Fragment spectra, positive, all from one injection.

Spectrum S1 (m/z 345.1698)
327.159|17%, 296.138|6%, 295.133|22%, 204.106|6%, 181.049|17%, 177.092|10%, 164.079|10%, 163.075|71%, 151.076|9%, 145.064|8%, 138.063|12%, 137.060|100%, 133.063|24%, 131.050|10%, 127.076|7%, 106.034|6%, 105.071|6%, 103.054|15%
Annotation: Composition C20H25O5+; not identified further. RT 3.0 min.
Fragment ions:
  103.054 C8H7+
  105.071 C8H9+
  127.076 C7H11O2+
  137.060 C8H9O2+
  145.064 C10H9O+
  151.076 C9H11O2+ (loss of C11H14O3)
  163.075 C10H11O2+ (loss of C10H14O3)
  177.092 C11H13O2+ (loss of C9H12O3)
  181.049 C9H9O4+ (loss of C11H16O)
  295.133 C19H19O3+ (loss of CH6O2)
  327.159 C20H23O4+ (loss of H2O)

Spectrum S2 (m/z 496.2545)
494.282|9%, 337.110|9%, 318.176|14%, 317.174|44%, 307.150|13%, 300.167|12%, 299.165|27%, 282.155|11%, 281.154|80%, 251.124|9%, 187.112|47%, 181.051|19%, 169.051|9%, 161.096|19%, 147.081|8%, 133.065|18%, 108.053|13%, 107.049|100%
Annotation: Likely formula C25H34O9 ([M+NH4]+, ion C25H38NO9+). RT 3.2 min.
Fragment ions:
  107.049 C7H7O+
  133.065 C9H9O+
  147.081 C10H11O+
  161.096 C11H13O+
  187.112 C13H15O+
  299.165 C19H23O3+ (loss of C6H15NO6)
  317.174 C19H25O4+ (loss of C6H13NO5)
Structure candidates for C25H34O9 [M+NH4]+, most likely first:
  OCC1OC(OC(CCc2ccc(O)cc2)CC(O)CCc2ccc(O)cc2)C(O)C(O)C1O: 0.38
  OCC1OC(OC(CCc2ccc(O)cc2)C(O)CCCc2ccc(O)cc2)C(O)C(O)C1O: 0.21
  none of these: 0.41

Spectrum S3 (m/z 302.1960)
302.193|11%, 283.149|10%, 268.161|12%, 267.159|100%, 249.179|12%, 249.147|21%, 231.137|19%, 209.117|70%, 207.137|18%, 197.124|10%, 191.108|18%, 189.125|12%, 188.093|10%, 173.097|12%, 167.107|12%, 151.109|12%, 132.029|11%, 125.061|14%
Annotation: Likely formula C15H24O5 ([M+NH4]+, ion C15H28NO5+). RT 3.2 min.
Fragment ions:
  125.061 C7H9O2+ (loss of C8H19NO3)
  167.107 C10H15O2+ (loss of C5H13NO3)
  191.108 C12H15O2+ (loss of C3H13NO3)
  207.137 C13H19O2+ (loss of C2H9NO3)
  209.117 C12H17O3+ (loss of C3H11NO2)
  231.137 C15H19O2+ (loss of H9NO3)
  249.147 C15H21O3+ (loss of 2 H2O + NH3)
  267.159 C15H23O4+ (loss of H2O + NH3)
  302.193 C15H28NO5+ (precursor)
Structure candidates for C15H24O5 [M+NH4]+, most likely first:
  Dihydroartemisinin, CC1CCC2C(C)C(O)OC3OC4(C)CCC1C32OO4: 0.16
  CC1CCC2C(C)(O)COC3OC4(C)CCC1C32OO4: 0.07
  CC1C2CCCC3CCC4(C)OOC32C(O4)OC1(C)O: 0.05
  none of these: 0.72

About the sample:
Source: Homo sapiens
Mass spectrometer: maXis
Preparation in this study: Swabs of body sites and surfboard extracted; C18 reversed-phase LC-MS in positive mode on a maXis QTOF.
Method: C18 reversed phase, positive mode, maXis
Material: skin swab: Foot
Title: Surferbiome Ireland
